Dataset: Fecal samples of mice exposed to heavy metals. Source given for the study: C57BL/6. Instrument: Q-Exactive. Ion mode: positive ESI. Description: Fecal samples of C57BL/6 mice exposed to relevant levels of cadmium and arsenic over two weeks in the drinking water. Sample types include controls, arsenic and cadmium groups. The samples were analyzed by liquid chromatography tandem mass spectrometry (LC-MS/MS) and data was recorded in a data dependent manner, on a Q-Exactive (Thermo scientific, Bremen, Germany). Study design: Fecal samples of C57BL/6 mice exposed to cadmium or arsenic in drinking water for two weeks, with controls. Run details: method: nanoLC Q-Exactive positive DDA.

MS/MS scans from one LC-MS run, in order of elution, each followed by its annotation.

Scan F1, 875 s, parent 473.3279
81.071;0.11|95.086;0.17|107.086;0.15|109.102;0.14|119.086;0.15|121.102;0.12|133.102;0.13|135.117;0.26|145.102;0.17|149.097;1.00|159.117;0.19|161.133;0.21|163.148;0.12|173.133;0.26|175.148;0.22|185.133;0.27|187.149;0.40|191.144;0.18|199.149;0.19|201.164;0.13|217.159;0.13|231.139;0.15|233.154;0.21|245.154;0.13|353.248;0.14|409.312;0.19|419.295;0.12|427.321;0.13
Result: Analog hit: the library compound | C=C(C)C1CCC2(C(=O)O)CCC3(C)C(CCC4C5(C)CCC(=O)C(C)(C)C5C(O)CC43C)C12 | [M+H]+ | delta +1.9793 | +O -CH2. Likely C29H44O5, observed as [M+H]+. The formula is firmer than the structure.
Annotated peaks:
  409.312: C28H41O2+
  233.154: C15H21O2+
  217.159: C15H21O+
  199.149: C15H19+
  191.144: C13H19O+
  187.149: C14H19+
  185.133: C14H17+
  175.148: C13H19+
  173.133: C13H17+
  163.148: C12H19+
  161.133: C12H17+
  159.117: C12H15+
  149.097: C10H13O+
  145.102: C11H13+
  135.117: C10H15+
  133.102: C10H13+
  121.102: C9H13+
  119.086: C9H11+
  109.102: C8H13+
  107.086: C8H11+
  95.086: C7H11+
  81.071: C6H9+

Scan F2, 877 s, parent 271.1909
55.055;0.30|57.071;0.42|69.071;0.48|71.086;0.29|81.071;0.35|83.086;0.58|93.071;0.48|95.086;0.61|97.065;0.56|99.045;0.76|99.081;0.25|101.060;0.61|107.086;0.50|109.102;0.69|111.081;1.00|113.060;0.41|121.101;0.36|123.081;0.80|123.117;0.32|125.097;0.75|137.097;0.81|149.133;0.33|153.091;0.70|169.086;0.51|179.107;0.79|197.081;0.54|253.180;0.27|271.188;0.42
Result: Likely formula C15H26O4 ([M+H]+, ion C15H27O4+). Estimated probability 0.85.
Annotated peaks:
  253.180: C15H25O3+
  169.086: C9H13O3+
  153.091: C9H13O2+
  149.133: C11H17+
  137.097: C9H13O+
  125.097: C8H13O+
  123.117: C9H15+
  123.081: C8H11O+
  121.101: C9H13+
  113.060: C6H9O2+
  111.081: C7H11O+
  109.102: C8H13+
  107.086: C8H11+
  101.060: C5H9O2+
  99.081: C6H11O+
  99.045: C5H7O2+
  97.065: C6H9O+
  95.086: C7H11+
  93.071: C7H9+
  83.086: C6H11+
  81.071: C6H9+
  71.086: C5H11+
  69.071: C5H9+
  57.071: C4H9+
  55.055: C4H7+

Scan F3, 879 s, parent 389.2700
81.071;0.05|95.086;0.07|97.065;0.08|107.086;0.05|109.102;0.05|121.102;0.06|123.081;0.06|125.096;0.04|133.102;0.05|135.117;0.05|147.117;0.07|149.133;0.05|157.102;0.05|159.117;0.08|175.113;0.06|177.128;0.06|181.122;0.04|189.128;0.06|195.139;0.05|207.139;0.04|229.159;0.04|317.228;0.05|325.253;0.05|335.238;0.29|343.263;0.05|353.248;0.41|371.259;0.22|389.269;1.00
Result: Ion formula C24H37O4+; adduct and structure open. Estimated probability 1.00.
Annotated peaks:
  389.269: C24H37O4+ (precursor)
  371.259: C24H35O3+
  353.248: C24H33O2+
  335.238: C24H31O+
  325.253: C23H33O+
  317.228: C24H29+
  229.159: C16H21O+
  207.139: C13H19O2+
  195.139: C12H19O2+
  189.128: C13H17O+
  177.128: C12H17O+
  175.113: C12H15O+
  159.117: C12H15+
  157.102: C12H13+
  149.133: C11H17+
  135.117: C10H15+
  133.102: C10H13+
  125.096: C8H13O+
  123.081: C8H11O+
  121.102: C9H13+
  109.102: C8H13+
  107.086: C8H11+
  97.065: C6H9O+
  95.086: C7H11+
  81.071: C6H9+

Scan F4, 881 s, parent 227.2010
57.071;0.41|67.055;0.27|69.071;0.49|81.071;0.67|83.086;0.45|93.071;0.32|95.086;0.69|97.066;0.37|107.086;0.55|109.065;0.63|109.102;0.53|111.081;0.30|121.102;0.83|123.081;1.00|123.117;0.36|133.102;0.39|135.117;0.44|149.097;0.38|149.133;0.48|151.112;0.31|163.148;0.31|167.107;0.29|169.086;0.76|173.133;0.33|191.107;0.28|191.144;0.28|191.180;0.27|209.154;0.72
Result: Ion formula C14H27O2+; adduct and structure open. Likely class: Fatty Acyls. Estimated probability 1.00.
Annotated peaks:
  191.180: C14H23+
  149.133: C11H17+
  123.117: C9H15+
  123.081: C8H11O+
  121.102: C9H13+
  111.081: C7H11O+
  109.102: C8H13+
  109.065: C7H9O+
  107.086: C8H11+
  97.066: C6H9O+
  95.086: C7H11+
  93.071: C7H9+
  83.086: C6H11+
  81.071: C6H9+
  69.071: C5H9+
  67.055: C5H7+
  57.071: C4H9+

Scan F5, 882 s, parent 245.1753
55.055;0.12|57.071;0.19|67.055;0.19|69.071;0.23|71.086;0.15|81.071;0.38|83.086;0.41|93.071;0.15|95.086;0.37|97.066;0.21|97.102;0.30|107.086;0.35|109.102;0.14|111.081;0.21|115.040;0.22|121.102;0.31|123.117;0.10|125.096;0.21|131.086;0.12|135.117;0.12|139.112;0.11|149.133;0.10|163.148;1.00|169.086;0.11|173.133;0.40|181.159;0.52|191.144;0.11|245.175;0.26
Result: Putatively Brassylic acid (C13H24O4, [M+H]+): C(CCCCCC(=O)O)CCCCCC(=O)O Chain, branch and double-bond positions are not determined.
Annotated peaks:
  245.175: C13H25O4+ (precursor)
  191.144: C13H19O+
  181.159: C12H21O+
  173.133: C13H17+
  163.148: C12H19+
  149.133: C11H17+
  139.112: C9H15O+
  135.117: C10H15+
  131.086: C10H11+
  125.096: C8H13O+
  123.117: C9H15+
  121.102: C9H13+
  111.081: C7H11O+
  109.102: C8H13+
  107.086: C8H11+
  97.102: C7H13+
  97.066: C6H9O+
  95.086: C7H11+
  93.071: C7H9+
  83.086: C6H11+
  81.071: C6H9+
  71.086: C5H11+
  69.071: C5H9+
  67.055: C5H7+
  57.071: C4H9+
  55.055: C4H7+

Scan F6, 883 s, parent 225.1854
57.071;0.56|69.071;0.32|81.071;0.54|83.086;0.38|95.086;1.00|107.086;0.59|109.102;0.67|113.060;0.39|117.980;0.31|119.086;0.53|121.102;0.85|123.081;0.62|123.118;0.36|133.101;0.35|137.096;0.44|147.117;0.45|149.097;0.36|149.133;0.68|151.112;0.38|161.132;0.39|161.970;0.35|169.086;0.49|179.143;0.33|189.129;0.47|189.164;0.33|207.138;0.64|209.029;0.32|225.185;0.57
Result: Ion formula C14H25O2+; adduct and structure open. Estimated probability 0.99.
Annotated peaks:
  225.185: C14H25O2+ (precursor)
  189.164: C14H21+
  179.143: C12H19O+
  151.112: C10H15O+
  149.133: C11H17+
  147.117: C11H15+
  137.096: C9H13O+
  123.118: C9H15+
  123.081: C8H11O+
  121.102: C9H13+
  119.086: C9H11+
  113.060: C6H9O2+
  109.102: C8H13+
  107.086: C8H11+
  95.086: C7H11+
  83.086: C6H11+
  81.071: C6H9+
  69.071: C5H9+
  57.071: C4H9+

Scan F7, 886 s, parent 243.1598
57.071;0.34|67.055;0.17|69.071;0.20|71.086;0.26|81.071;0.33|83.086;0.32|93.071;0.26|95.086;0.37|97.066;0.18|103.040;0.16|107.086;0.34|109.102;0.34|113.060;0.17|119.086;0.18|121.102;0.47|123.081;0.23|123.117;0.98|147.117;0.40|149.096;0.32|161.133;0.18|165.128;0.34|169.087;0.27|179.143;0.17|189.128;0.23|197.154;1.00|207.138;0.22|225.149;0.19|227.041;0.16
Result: Likely formula C13H22O4 ([M+H]+, ion C13H23O4+). Estimated probability 0.91.
Annotated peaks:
  225.149: C13H21O3+
  207.138: C13H19O2+
  197.154: C12H21O2+
  189.128: C13H17O+
  169.087: C9H13O3+
  165.128: C11H17O+
  161.133: C12H17+
  149.096: C10H13O+
  147.117: C11H15+
  123.117: C9H15+
  123.081: C8H11O+
  121.102: C9H13+
  119.086: C9H11+
  113.060: C6H9O2+
  109.102: C8H13+
  107.086: C8H11+
  103.040: C4H7O3+
  97.066: C6H9O+
  95.086: C7H11+
  93.071: C7H9+
  83.086: C6H11+
  81.071: C6H9+
  71.086: C5H11+
  69.071: C5H9+
  67.055: C5H7+
  57.071: C4H9+

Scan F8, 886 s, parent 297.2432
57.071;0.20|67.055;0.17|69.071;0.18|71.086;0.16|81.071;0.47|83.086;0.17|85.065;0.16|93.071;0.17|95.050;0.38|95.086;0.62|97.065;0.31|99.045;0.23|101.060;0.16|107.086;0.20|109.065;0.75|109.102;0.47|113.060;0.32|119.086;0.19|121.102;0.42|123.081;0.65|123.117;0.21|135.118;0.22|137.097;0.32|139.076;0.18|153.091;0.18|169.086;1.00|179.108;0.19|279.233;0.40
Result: Ion formula C18H33O3+; adduct and structure open. Estimated probability 1.00.
Annotated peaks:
  279.233: C18H31O2+
  169.086: C9H13O3+
  153.091: C9H13O2+
  139.076: C8H11O2+
  137.097: C9H13O+
  135.118: C10H15+
  123.117: C9H15+
  123.081: C8H11O+
  121.102: C9H13+
  119.086: C9H11+
  113.060: C6H9O2+
  109.102: C8H13+
  109.065: C7H9O+
  107.086: C8H11+
  101.060: C5H9O2+
  99.045: C5H7O2+
  97.065: C6H9O+
  95.086: C7H11+
  95.050: C6H7O+
  93.071: C7H9+
  85.065: C5H9O+
  83.086: C6H11+
  81.071: C6H9+
  71.086: C5H11+
  69.071: C5H9+
  67.055: C5H7+
  57.071: C4H9+

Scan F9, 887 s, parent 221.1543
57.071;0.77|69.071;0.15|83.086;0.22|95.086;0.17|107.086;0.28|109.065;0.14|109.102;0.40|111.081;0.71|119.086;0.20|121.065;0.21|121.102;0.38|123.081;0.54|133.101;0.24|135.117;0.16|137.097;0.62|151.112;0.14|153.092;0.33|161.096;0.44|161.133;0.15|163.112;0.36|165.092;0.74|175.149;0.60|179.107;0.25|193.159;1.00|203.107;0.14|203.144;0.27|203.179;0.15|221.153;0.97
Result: Not annotated.

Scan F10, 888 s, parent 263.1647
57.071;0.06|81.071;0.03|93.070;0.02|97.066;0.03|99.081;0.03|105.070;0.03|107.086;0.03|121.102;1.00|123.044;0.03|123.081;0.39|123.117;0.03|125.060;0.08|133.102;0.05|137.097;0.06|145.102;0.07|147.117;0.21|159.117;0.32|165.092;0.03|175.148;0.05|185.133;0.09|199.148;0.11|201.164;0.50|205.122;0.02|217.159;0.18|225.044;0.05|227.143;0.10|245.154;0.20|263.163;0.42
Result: Ion formula C16H23O3+; adduct and structure open. Estimated probability 1.00.
Annotated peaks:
  263.163: C16H23O3+ (precursor)
  245.154: C16H21O2+
  217.159: C15H21O+
  201.164: C15H21+
  185.133: C14H17+
  159.117: C12H15+
  147.117: C11H15+
  145.102: C11H13+
  137.097: C9H13O+
  133.102: C10H13+
  125.060: C7H9O2+
  123.081: C8H11O+
  121.102: C9H13+
  57.071: C4H9+

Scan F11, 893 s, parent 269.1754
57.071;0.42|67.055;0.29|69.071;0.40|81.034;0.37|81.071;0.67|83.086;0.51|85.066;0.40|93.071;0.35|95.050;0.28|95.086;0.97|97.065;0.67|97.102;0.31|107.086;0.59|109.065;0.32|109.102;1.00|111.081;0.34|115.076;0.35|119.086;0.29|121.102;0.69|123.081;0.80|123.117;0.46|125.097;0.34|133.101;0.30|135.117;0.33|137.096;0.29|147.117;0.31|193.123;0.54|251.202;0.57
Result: Ion formula C15H25O4+; adduct and structure open. Estimated probability 1.00.
Annotated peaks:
  193.123: C12H17O2+
  147.117: C11H15+
  137.096: C9H13O+
  135.117: C10H15+
  133.101: C10H13+
  125.097: C8H13O+
  123.117: C9H15+
  123.081: C8H11O+
  121.102: C9H13+
  119.086: C9H11+
  115.076: C6H11O2+
  111.081: C7H11O+
  109.102: C8H13+
  109.065: C7H9O+
  107.086: C8H11+
  97.102: C7H13+
  97.065: C6H9O+
  95.086: C7H11+
  95.050: C6H7O+
  93.071: C7H9+
  85.066: C5H9O+
  83.086: C6H11+
  81.071: C6H9+
  81.034: C5H5O+
  69.071: C5H9+
  67.055: C5H7+
  57.071: C4H9+

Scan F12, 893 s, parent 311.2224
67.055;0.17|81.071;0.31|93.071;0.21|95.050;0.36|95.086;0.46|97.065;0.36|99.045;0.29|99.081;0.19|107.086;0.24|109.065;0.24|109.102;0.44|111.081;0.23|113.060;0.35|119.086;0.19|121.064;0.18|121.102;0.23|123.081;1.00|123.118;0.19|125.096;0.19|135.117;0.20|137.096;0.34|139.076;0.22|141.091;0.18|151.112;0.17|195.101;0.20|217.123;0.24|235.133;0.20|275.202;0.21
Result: Ion formula C18H31O4+; adduct and structure open. Estimated probability 1.00.
Annotated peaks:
  275.202: C18H27O2+
  151.112: C10H15O+
  141.091: C8H13O2+
  139.076: C8H11O2+
  137.096: C9H13O+
  135.117: C10H15+
  125.096: C8H13O+
  123.118: C9H15+
  123.081: C8H11O+
  121.102: C9H13+
  119.086: C9H11+
  113.060: C6H9O2+
  111.081: C7H11O+
  109.102: C8H13+
  109.065: C7H9O+
  107.086: C8H11+
  99.081: C6H11O+
  99.045: C5H7O2+
  97.065: C6H9O+
  95.086: C7H11+
  95.050: C6H7O+
  93.071: C7H9+
  81.071: C6H9+
  67.055: C5H7+

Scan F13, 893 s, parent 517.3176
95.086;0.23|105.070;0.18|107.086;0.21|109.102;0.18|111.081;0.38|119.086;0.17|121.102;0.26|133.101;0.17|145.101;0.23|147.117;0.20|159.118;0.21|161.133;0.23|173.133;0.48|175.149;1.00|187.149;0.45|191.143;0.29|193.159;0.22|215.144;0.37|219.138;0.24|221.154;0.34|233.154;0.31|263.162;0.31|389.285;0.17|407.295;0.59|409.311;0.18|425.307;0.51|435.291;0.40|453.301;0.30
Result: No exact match. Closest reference: ilexgeninA, CC1CCC2(C(=O)O)CCC3(C)C(=CCC4C5(C)CCC(O)C(C)(C(=O)O)C5CCC43C)C2C1(C)O ([M+H]+ 503.3367), shifted by +13.9793 (+O -H2). Ion C30H45O7+, neutral C30H44O7. The formula is firmer than the structure.
Annotated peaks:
  453.301: C29H41O4+
  435.291: C29H39O3+
  407.295: C28H39O2+
  233.154: C15H21O2+
  219.138: C14H19O2+
  215.144: C15H19O+
  193.159: C13H21O+
  191.143: C13H19O+
  187.149: C14H19+
  175.149: C13H19+
  173.133: C13H17+
  161.133: C12H17+
  159.118: C12H15+
  147.117: C11H15+
  145.101: C11H13+
  133.101: C10H13+
  121.102: C9H13+
  119.086: C9H11+
  109.102: C8H13+
  107.086: C8H11+
  105.070: C8H9+
  95.086: C7H11+

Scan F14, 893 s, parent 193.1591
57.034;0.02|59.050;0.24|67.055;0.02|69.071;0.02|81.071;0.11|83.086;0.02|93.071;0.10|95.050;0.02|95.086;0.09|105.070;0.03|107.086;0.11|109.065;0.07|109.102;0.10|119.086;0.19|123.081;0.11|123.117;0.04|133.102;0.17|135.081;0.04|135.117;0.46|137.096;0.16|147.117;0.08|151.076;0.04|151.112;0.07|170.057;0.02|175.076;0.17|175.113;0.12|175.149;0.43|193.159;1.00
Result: Ion formula C13H21O+; adduct and structure open. Estimated probability 1.00.
Annotated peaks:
  193.159: C13H21O+ (precursor)
  175.149: C13H19+
  151.112: C10H15O+
  147.117: C11H15+
  137.096: C9H13O+
  135.117: C10H15+
  135.081: C9H11O+
  133.102: C10H13+
  123.117: C9H15+
  123.081: C8H11O+
  119.086: C9H11+
  109.102: C8H13+
  109.065: C7H9O+
  107.086: C8H11+
  105.070: C8H9+
  95.086: C7H11+
  95.050: C6H7O+
  93.071: C7H9+
  83.086: C6H11+
  81.071: C6H9+
  69.071: C5H9+
  67.055: C5H7+
  59.050: C3H7O+
  57.034: C3H5O+

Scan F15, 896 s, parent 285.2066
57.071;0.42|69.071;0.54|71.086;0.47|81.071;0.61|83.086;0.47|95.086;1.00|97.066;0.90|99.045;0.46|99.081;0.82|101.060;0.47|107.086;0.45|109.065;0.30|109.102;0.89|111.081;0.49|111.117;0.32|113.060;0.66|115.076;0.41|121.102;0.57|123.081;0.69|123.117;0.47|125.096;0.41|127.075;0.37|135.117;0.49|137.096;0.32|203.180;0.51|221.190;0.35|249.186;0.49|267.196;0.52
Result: Ion formula C16H29O4+; adduct and structure open. Estimated probability 0.99.
Annotated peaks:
  267.196: C16H27O3+
  249.186: C16H25O2+
  221.190: C15H25O+
  203.180: C15H23+
  137.096: C9H13O+
  135.117: C10H15+
  127.075: C7H11O2+
  125.096: C8H13O+
  123.117: C9H15+
  123.081: C8H11O+
  121.102: C9H13+
  115.076: C6H11O2+
  113.060: C6H9O2+
  111.117: C8H15+
  111.081: C7H11O+
  109.102: C8H13+
  109.065: C7H9O+
  107.086: C8H11+
  101.060: C5H9O2+
  99.081: C6H11O+
  99.045: C5H7O2+
  97.066: C6H9O+
  95.086: C7H11+
  83.086: C6H11+
  81.071: C6H9+
  71.086: C5H11+
  69.071: C5H9+
  57.071: C4H9+

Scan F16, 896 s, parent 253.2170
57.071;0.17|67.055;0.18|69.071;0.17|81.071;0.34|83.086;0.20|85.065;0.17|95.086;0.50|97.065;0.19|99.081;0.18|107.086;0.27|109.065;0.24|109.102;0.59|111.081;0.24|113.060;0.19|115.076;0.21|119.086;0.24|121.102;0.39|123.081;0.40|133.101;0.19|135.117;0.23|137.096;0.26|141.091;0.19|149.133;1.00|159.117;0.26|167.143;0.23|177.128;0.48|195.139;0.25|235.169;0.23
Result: Ion formula C16H29O2+; adduct and structure open. Estimated probability 1.00.
Annotated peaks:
  195.139: C12H19O2+
  167.143: C11H19O+
  149.133: C11H17+
  141.091: C8H13O2+
  137.096: C9H13O+
  135.117: C10H15+
  133.101: C10H13+
  123.081: C8H11O+
  121.102: C9H13+
  119.086: C9H11+
  115.076: C6H11O2+
  113.060: C6H9O2+
  111.081: C7H11O+
  109.102: C8H13+
  109.065: C7H9O+
  107.086: C8H11+
  99.081: C6H11O+
  97.065: C6H9O+
  95.086: C7H11+
  85.065: C5H9O+
  83.086: C6H11+
  81.071: C6H9+
  69.071: C5H9+
  67.055: C5H7+
  57.071: C4H9+

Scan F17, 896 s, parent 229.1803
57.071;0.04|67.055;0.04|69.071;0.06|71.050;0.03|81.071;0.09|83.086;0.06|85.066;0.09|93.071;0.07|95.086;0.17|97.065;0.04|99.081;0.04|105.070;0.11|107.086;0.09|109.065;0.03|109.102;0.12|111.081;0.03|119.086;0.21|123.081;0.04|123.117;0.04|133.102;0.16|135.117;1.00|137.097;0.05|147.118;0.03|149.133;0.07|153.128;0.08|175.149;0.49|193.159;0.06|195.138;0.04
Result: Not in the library, but it fragments like 12-Hydroxy lauric acid (O=C(O)CCCCCCCCCCCO) offset by +12.0000 = +C. Formula C13H24O3, [M+H]+. The formula is firmer than the structure.
Annotated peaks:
  193.159: C13H21O+
  175.149: C13H19+
  147.118: C11H15+
  135.117: C10H15+
  133.102: C10H13+
  123.117: C9H15+
  123.081: C8H11O+
  119.086: C9H11+
  111.081: C7H11O+
  109.102: C8H13+
  109.065: C7H9O+
  107.086: C8H11+
  105.070: C8H9+
  99.081: C6H11O+
  97.065: C6H9O+
  95.086: C7H11+
  93.071: C7H9+
  85.066: C5H9O+
  83.086: C6H11+
  81.071: C6H9+
  71.050: C4H7O+
  69.071: C5H9+
  67.055: C5H7+
  57.071: C4H9+

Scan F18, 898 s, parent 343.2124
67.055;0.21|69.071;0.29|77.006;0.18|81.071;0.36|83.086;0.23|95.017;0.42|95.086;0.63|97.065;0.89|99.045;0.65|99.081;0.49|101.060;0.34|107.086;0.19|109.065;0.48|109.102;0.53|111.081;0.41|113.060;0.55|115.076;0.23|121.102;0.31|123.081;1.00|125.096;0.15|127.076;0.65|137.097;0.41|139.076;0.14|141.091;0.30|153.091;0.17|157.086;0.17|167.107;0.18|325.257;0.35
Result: Ion formula probably C18H31O6+. Estimated probability 0.77.
Annotated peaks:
  167.107: C10H15O2+
  157.086: C8H13O3+
  153.091: C9H13O2+
  141.091: C8H13O2+
  139.076: C8H11O2+
  137.097: C9H13O+
  127.076: C7H11O2+
  125.096: C8H13O+
  123.081: C8H11O+
  121.102: C9H13+
  115.076: C6H11O2+
  113.060: C6H9O2+
  111.081: C7H11O+
  109.102: C8H13+
  109.065: C7H9O+
  107.086: C8H11+
  101.060: C5H9O2+
  99.081: C6H11O+
  99.045: C5H7O2+
  97.065: C6H9O+
  95.086: C7H11+
  83.086: C6H11+
  81.071: C6H9+
  69.071: C5H9+
  67.055: C5H7+

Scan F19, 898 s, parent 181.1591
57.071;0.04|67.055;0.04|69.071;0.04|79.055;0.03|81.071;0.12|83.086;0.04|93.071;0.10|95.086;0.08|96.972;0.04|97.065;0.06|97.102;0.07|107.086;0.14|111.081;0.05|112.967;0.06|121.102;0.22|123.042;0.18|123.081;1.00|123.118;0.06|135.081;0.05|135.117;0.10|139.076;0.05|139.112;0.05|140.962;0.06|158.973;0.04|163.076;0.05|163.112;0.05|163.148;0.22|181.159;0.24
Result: Ion formula C12H21O+; adduct and structure open. Estimated probability 1.00.
Annotated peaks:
  181.159: C12H21O+ (precursor)
  163.148: C12H19+
  139.112: C9H15O+
  135.117: C10H15+
  123.118: C9H15+
  123.081: C8H11O+
  121.102: C9H13+
  111.081: C7H11O+
  107.086: C8H11+
  97.102: C7H13+
  97.065: C6H9O+
  95.086: C7H11+
  93.071: C7H9+
  83.086: C6H11+
  81.071: C6H9+
  67.055: C5H7+

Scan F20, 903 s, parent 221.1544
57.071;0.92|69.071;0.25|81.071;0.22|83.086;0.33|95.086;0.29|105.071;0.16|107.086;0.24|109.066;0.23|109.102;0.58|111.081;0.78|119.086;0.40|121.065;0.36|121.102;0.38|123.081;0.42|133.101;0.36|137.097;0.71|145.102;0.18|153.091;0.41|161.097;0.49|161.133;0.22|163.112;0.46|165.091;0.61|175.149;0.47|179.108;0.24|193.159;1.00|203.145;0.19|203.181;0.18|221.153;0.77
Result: No annotation.

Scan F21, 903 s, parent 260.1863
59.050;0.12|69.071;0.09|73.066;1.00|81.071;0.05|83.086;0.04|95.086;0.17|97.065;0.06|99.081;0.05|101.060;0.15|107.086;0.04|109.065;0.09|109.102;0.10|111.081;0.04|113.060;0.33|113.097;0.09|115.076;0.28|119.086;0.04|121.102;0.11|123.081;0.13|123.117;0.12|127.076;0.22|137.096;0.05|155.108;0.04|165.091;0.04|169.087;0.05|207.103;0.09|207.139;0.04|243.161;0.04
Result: Ion formula C13H26NO4+; adduct and structure open. Estimated probability 1.00.
Annotated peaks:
  165.091: C10H13O2+
  137.096: C9H13O+
  127.076: C7H11O2+
  123.117: C9H15+
  123.081: C8H11O+
  121.102: C9H13+
  119.086: C9H11+
  115.076: C6H11O2+
  113.097: C7H13O+
  113.060: C6H9O2+
  109.102: C8H13+
  109.065: C7H9O+
  101.060: C5H9O2+
  99.081: C6H11O+
  97.065: C6H9O+
  95.086: C7H11+
  81.071: C6H9+
  73.066: C4H9O+
  69.071: C5H9+
  59.050: C3H7O+

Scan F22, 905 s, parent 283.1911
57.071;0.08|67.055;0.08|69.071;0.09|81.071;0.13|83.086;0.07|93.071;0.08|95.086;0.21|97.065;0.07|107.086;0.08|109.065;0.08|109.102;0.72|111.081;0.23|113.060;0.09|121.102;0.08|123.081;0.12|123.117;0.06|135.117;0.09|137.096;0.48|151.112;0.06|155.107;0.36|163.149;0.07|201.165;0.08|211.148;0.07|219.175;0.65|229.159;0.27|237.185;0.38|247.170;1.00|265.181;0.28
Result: Ion formula C16H27O4+; adduct and structure open. Estimated probability 0.99.
Annotated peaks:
  265.181: C16H25O3+
  247.170: C16H23O2+
  237.185: C15H25O2+
  229.159: C16H21O+
  219.175: C15H23O+
  201.165: C15H21+
  163.149: C12H19+
  155.107: C9H15O2+
  151.112: C10H15O+
  137.096: C9H13O+
  135.117: C10H15+
  123.117: C9H15+
  123.081: C8H11O+
  121.102: C9H13+
  113.060: C6H9O2+
  111.081: C7H11O+
  109.102: C8H13+
  109.065: C7H9O+
  107.086: C8H11+
  97.065: C6H9O+
  95.086: C7H11+
  93.071: C7H9+
  83.086: C6H11+
  81.071: C6H9+
  69.071: C5H9+
  67.055: C5H7+
  57.071: C4H9+
